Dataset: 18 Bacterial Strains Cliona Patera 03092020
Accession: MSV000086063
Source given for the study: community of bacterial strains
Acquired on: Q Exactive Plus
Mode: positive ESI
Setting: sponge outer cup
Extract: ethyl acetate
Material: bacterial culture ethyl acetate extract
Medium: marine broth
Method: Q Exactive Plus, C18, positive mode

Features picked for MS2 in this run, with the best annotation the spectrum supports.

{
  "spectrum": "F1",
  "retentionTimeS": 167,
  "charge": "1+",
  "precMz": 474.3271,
  "peakList": [[59.049,35,"C3H7O+"],[73.065,3],[87.044,19,"C4H7O2+"],[89.060,100,"C4H9O2+"],[101.060,5,"C5H9O2+"],[103.039,8,"C4H7O3+"],[103.075,20,"C5H11O2+"],[117.055,4,"C5H9O3+"],[117.091,3],[131.070,3],[133.086,53,"C6H13O3+"],[147.102,17,"C7H15O3+"],[177.112,10,"C8H17O4+"],[191.128,6,"C9H19O4+"]]
}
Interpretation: Likely formula C21H44O10 ([M+NH4]+, ion C21H48NO10+). Class: Organooxygen compounds. Confidence 0.98.
Structure candidates for C21H44O10 [M+NH4]+, most likely first: 12% CCOCCOCCOCCOCCOCCOCCOCCOCCOCCOC; 88% not listed

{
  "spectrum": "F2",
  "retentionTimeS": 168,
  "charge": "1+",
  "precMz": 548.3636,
  "peakList": [[59.049,12,"C3H7O+"],[73.028,2],[73.065,2],[87.044,14,"C4H7O2+"],[89.060,100,"C4H9O2+"],[101.060,3],[103.075,6,"C5H11O2+"],[107.070,2],[131.070,4],[133.086,56,"C6H13O3+"],[147.102,6,"C7H15O3+"],[175.096,2],[177.112,13,"C8H17O4+"],[191.128,2]]
}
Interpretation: Likely formula C24H50O12 ([M+NH4]+, ion C24H54NO12+). Class: Organooxygen compounds. Confidence 0.93.
Structure candidates for C24H50O12 [M+NH4]+, most likely first: 13% CCOCCOCCOCCOCCOCCOCCOCCOCCOCCOCCOCCO (in silico); 87% not listed

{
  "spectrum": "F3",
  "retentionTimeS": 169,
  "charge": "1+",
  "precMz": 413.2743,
  "peakList": [[59.049,37,"C3H7O+"],[73.065,3],[87.044,11,"C4H7O2+"],[89.060,100,"C4H9O2+"],[101.060,5,"C5H9O2+"],[103.075,22,"C5H11O2+"],[107.070,3],[133.086,40,"C6H13O3+"],[147.101,11,"C7H15O3+"],[177.112,4],[214.039,5],[226.040,4],[278.070,3],[296.081,6]]
}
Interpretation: Likely formula C19H40O9 ([M+H]+, ion C19H41O9+). Confidence 0.90.

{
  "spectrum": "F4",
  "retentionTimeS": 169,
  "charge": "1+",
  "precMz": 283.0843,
  "peakList": [[70.065,62,"C4H8N+"],[89.060,13],[97.076,4],[98.060,2],[99.068,4],[115.086,100,"C5H11N2O+"],[133.086,4],[141.010,16,"C7H6ClO+"],[167.013,3],[182.084,3],[220.052,4],[237.139,4],[265.073,46,"C13H14ClN2O2+ (H2O lost)"],[265.132,7]]
}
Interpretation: Likely formula C13H15ClN2O3 ([M+H]+, ion C13H16ClN2O3+). Class: Carboxylic acids and derivatives. Confidence 0.92.

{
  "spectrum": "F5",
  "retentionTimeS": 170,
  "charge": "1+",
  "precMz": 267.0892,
  "peakList": [[68.049,6,"C4H6N+"],[70.065,33,"C4H8N+"],[85.076,3],[89.060,2],[91.054,14,"C7H7+"],[106.065,9,"C7H8N+"],[113.071,20,"C5H9N2O+"],[115.087,4,"C5H11N2O+"],[125.015,9,"C7H6Cl+"],[149.048,28,"C5H10ClN2O+"],[203.118,100,"C12H15N2O+ (CHClO lost)"],[231.113,42,"C13H15N2O2+ (HCl lost)"],[249.079,3],[267.089,8,"precursor"]]
}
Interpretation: Likely formula C13H15ClN2O2 ([M+H]+, ion C13H16ClN2O2+). Confidence 0.92.

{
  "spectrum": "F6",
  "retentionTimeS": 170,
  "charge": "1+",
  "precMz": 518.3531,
  "peakList": [[59.049,28,"C3H7O+"],[73.028,2],[87.044,11,"C4H7O2+"],[89.060,100,"C4H9O2+"],[101.060,5,"C5H9O2+"],[103.075,15,"C5H11O2+"],[107.070,2],[117.054,2],[129.091,2],[131.070,3],[133.086,50,"C6H13O3+"],[147.102,13,"C7H15O3+"],[177.112,9,"C8H17O4+"],[191.128,6,"C9H19O4+"]]
}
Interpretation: Likely formula C23H48O11 ([M+NH4]+, ion C23H52NO11+). Confidence 0.97.

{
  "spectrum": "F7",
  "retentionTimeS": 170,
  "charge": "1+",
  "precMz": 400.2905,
  "peakList": [[59.049,100,"C3H7O+"],[73.028,4,"C3H5O2+"],[73.065,11,"C4H9O+"],[87.044,10,"C4H7O2+"],[89.060,89,"C4H9O2+"],[101.060,10,"C5H9O2+"],[103.075,57,"C5H11O2+"],[117.091,13,"C6H13O2+"],[133.086,27,"C6H13O3+"],[147.102,32,"C7H15O3+"],[161.117,12,"C8H17O3+"],[191.127,7,"C9H19O4+"],[205.143,6,"C10H21O4+"],[383.264,4,"C18H39O8+ (NH3 lost)"]]
}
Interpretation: Likely formula C18H38O8 ([M+NH4]+, ion C18H42NO8+). Confidence 0.99.

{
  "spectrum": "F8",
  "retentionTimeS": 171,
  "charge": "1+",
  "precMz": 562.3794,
  "peakList": [[59.049,24,"C3H7O+"],[73.028,3],[87.044,14,"C4H7O2+"],[89.060,100,"C4H9O2+"],[101.060,5,"C5H9O2+"],[103.075,13,"C5H11O2+"],[107.070,2],[117.054,2],[129.091,2],[131.070,3],[133.086,52,"C6H13O3+"],[147.101,11,"C7H15O3+"],[177.112,10,"C8H17O4+"],[191.127,4,"C9H19O4+"]]
}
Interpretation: Likely formula C25H52O12 ([M+NH4]+, ion C25H56NO12+). Class: Organooxygen compounds. Confidence 0.99.
Structure candidates for C25H52O12 [M+NH4]+, most likely first: 6% CC(C)OCCOCCOCCOCCOCCOCCOCCOCCOCCOCCOCCO; 5% CCOCCOCCOCCOCCOCCOCCOCCOCCOCCOCCOCCOC; 4% CC(COCCOCCOCCOCCOCCO)OCC(C)OCC(C)OCCOCCOCCO (in silico); 85% not listed

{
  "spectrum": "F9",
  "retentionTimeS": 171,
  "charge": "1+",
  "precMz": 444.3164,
  "peakList": [[59.049,89,"C3H7O+"],[73.028,10,"C3H5O2+"],[73.065,9,"C4H9O+"],[87.044,17,"C4H7O2+"],[89.060,100,"C4H9O2+"],[101.060,12,"C5H9O2+"],[103.075,49,"C5H11O2+"],[117.054,15,"C5H9O3+"],[117.091,7,"C6H13O2+"],[133.086,38,"C6H13O3+"],[147.101,29,"C7H15O3+"],[161.117,6,"C8H17O3+"],[184.073,6],[191.128,7,"C9H19O4+"]]
}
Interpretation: Likely formula C20H42O9 ([M+NH4]+, ion C20H46NO9+). Class: Organooxygen compounds. Confidence 0.96.

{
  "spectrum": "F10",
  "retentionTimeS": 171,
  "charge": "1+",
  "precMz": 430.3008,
  "peakList": [[59.049,81,"C3H7O+"],[70.065,7],[73.065,46,"C4H9O+"],[87.044,18,"C4H7O2+"],[87.081,7,"C5H11O+"],[89.060,100,"C4H9O2+"],[101.060,11,"C5H9O2+"],[103.075,56,"C5H11O2+"],[117.091,39,"C6H13O2+"],[125.071,9],[133.086,56,"C6H13O3+"],[147.102,21,"C7H15O3+"],[161.117,10,"C8H17O3+"],[177.112,11,"C8H17O4+"]]
}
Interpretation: Likely formula C19H40O9 ([M+NH4]+, ion C19H44NO9+). Class: Organooxygen compounds. Confidence 0.94.

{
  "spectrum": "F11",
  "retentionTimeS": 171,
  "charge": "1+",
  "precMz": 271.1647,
  "peakList": [[57.070,18,"C4H9+"],[84.044,53,"C4H6NO+"],[85.065,31,"C5H9O+"],[85.076,54,"C4H9N2+"],[86.096,100,"C5H12N+"],[129.065,8,"C5H9N2O2+"],[133.101,8,"C10H13+"],[141.065,8,"C6H9N2O2+"],[151.123,11,"C9H15N2+"],[160.133,20,"C8H18NO2+"],[161.096,10,"C11H13O+"],[197.128,73,"C10H17N2O2+ (C3H6O2 lost)"],[225.124,17,"C11H17N2O3+ (C2H6O lost)"],[225.160,27,"C12H21N2O2+ (CH2O2 lost)"]]
}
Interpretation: C13H23N2O4+ fits the precursor and fragments; [M+H]+ of C13H22N2O4. Structure not assigned.

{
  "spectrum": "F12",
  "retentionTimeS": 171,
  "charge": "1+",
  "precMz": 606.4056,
  "peakList": [[59.049,20,"C3H7O+"],[73.028,3],[87.044,14,"C4H7O2+"],[89.060,100,"C4H9O2+"],[101.060,4,"C5H9O2+"],[103.075,11,"C5H11O2+"],[107.070,3],[117.054,2],[130.086,2],[131.070,3],[133.086,53,"C6H13O3+"],[147.101,10,"C7H15O3+"],[177.112,11,"C8H17O4+"],[191.128,4]]
}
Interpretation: Likely formula C27H56O13 ([M+NH4]+, ion C27H60NO13+). Class: Organooxygen compounds. Confidence 0.99.

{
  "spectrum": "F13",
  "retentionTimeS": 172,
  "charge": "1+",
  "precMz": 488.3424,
  "peakList": [[59.049,63,"C3H7O+"],[73.028,6,"C3H5O2+"],[73.065,5,"C4H9O+"],[87.044,15,"C4H7O2+"],[89.060,100,"C4H9O2+"],[101.060,10,"C5H9O2+"],[103.075,36,"C5H11O2+"],[117.054,8,"C5H9O3+"],[117.091,5,"C6H13O2+"],[133.086,46,"C6H13O3+"],[147.102,28,"C7H15O3+"],[161.117,5,"C8H17O3+"],[177.112,5,"C8H17O4+"],[191.127,8,"C9H19O4+"]]
}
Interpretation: Likely formula C22H46O10 ([M+NH4]+, ion C22H50NO10+). Class: Organooxygen compounds. Confidence 0.98.
Structure candidates for C22H46O10 [M+NH4]+, most likely first: 28% CCCOCCOCCOCCOCCOCCOCCOCCOCCOCCOC; 11% COCCOCCOCCOCCOCCOCCOCCOCCOCCOC(C)C; 61% not listed

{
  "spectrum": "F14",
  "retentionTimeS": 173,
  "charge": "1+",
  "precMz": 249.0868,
  "peakList": [[86.096,5],[91.054,1,"C7H7+"],[115.086,1],[175.050,1,"C9H7N2O2+ (C3H6O2 lost)"],[203.045,12,"C10H7N2O3+ (C2H6O lost)"],[204.138,2],[221.056,20,"C10H9N2O4+ (C2H4 lost)"],[231.076,2,"C12H11N2O3+ (H2O lost)"],[249.087,100,"precursor"]]
}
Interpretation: Likely formula C12H12N2O4 ([M+H]+, ion C12H13N2O4+). Confidence 0.96.
Structure candidates for C12H12N2O4 [M+H]+, most likely first: 10% Hydroxynalidixic acid, CCn1cc(C(=O)O)c(=O)c2ccc(CO)nc21; 4% CCn1cc(C(=O)O)c(=O)c2cc(O)c(C)nc21; 86% not listed

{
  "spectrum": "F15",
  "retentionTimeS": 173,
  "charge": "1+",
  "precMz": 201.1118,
  "peakList": [[67.054,8,"C5H7+"],[79.054,9,"C6H7+"],[81.070,23,"C6H9+"],[95.085,36,"C7H11+"],[105.070,23,"C8H9+ (C2H8O4 lost)"],[109.064,10,"C7H9O+ (C3H8O3 lost)"],[123.080,100,"C8H11O+ (C2H6O3 lost)"],[137.060,8,"C8H9O2+ (C2H8O2 lost)"],[137.096,8,"C9H13O+ (CH2O2 + H2O lost)"],[141.091,8,"C8H13O2+ (C2H4O2 lost)"],[151.075,96,"C9H11O2+ (CH6O2 lost)"],[169.086,8,"C9H13O3+ (CH4O lost)"],[183.101,12,"C10H15O3+ (H2O lost)"],[201.113,6,"precursor"]]
}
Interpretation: Likely formula C10H16O4 ([M+H]+, ion C10H17O4+). Confidence 0.86.

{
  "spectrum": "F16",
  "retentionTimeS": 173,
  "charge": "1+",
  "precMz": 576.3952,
  "peakList": [[59.049,41,"C3H7O+"],[73.028,5,"C3H5O2+"],[73.065,3],[87.044,15,"C4H7O2+"],[89.060,100,"C4H9O2+"],[101.060,8,"C5H9O2+"],[103.075,23,"C5H11O2+"],[117.054,6,"C5H9O3+"],[117.091,3],[131.070,3],[133.086,49,"C6H13O3+"],[147.101,18,"C7H15O3+"],[177.112,9,"C8H17O4+"],[191.127,7,"C9H19O4+"]]
}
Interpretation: Likely formula C26H54O12 ([M+NH4]+, ion C26H58NO12+). Class: Organooxygen compounds. Confidence 0.98.
Structure candidates for C26H54O12 [M+NH4]+, most likely first: 21% COCCOCCOCCOCCOCCOCCOCCOCCOCCOCCOCCOC(C)C; 9% CCCOCCOCCOCCOCCOCCOCCOCCOCCOCCOCCOCCOC; 4% CCCOCCOCCOCCOCC(COCCOCCOCCOC)OCCOCCOCCOC; 66% not listed

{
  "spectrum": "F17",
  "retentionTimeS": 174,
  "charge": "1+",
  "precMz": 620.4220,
  "peakList": [[59.049,34,"C3H7O+"],[73.028,5,"C3H5O2+"],[73.065,3],[87.044,15,"C4H7O2+"],[89.060,100,"C4H9O2+"],[101.060,7,"C5H9O2+"],[103.075,17,"C5H11O2+"],[107.070,3],[117.054,4],[131.070,3],[133.086,50,"C6H13O3+"],[147.102,15,"C7H15O3+"],[177.112,9,"C8H17O4+"],[191.128,6,"C9H19O4+"]]
}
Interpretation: Likely formula C28H58O13 ([M+NH4]+, ion C28H62NO13+). Confidence 0.96.

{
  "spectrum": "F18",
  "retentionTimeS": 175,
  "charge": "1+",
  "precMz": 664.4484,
  "peakList": [[59.049,25,"C3H7O+"],[73.028,4,"C3H5O2+"],[73.065,3],[87.044,16,"C4H7O2+"],[89.060,100,"C4H9O2+"],[101.060,7,"C5H9O2+"],[103.075,15,"C5H11O2+"],[107.070,3],[117.054,4,"C5H9O3+"],[131.070,4],[133.086,51,"C6H13O3+"],[147.102,13,"C7H15O3+"],[177.112,9,"C8H17O4+"],[191.127,5,"C9H19O4+"]]
}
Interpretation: Likely formula C30H62O14 ([M+NH4]+, ion C30H66NO14+). Class: Organooxygen compounds. Confidence 0.97.

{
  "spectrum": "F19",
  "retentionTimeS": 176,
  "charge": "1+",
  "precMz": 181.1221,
  "peakList": [[57.034,25,"C3H5O+"],[79.054,32,"C6H7+"],[93.070,57,"C7H9+ (C4H8O2 lost)"],[95.086,24,"C7H11+ (C4H6O2 lost)"],[107.086,46,"C8H11+ (C3H6O2 lost)"],[119.085,23,"C9H11+ (C2H6O2 lost)"],[121.065,23,"C8H9O+ (C3H8O lost)"],[121.101,100],[123.080,70,"C8H11O+ (C3H6O lost)"],[135.080,31,"C9H11O+ (C2H6O lost)"],[135.117,30,"C10H15+ (CH2O2 lost)"],[153.091,36,"C9H13O2+ (C2H4 lost)"],[163.112,45,"C11H15O+ (H2O lost)"],[181.122,53,"precursor"]]
}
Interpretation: Composition C11H17O2+; not identified further. Confidence 1.00.

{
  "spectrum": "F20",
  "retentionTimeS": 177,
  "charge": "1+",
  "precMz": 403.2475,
  "peakList": [[81.070,20,"C6H9+"],[93.070,22,"C7H9+"],[95.085,23,"C7H11+"],[105.070,20,"C8H9+"],[107.085,19,"C8H11+"],[119.085,19,"C9H11+"],[145.101,20,"C11H13+"],[157.101,19,"C12H13+"],[321.222,24,"C23H29O+ (CH6O4 lost)"],[331.206,29,"C24H27O+ (H8O4 lost)"],[339.232,25,"C23H31O2+ (CH2O2 + H2O lost)"],[349.216,84,"C24H29O2+ (3 H2O lost)"],[367.226,100,"C24H31O3+ (2 H2O lost)"],[385.237,85,"C24H33O4+ (H2O lost)"]]
}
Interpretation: [M+H]+ of C24H34O5. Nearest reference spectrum Dehydrocholic acid, CC(CCC(=O)O)C1CCC2C3C(=O)CC4CC(=O)CCC4(C)C3CC(=O)C12C; the fit is partial, so an isomer is as likely.
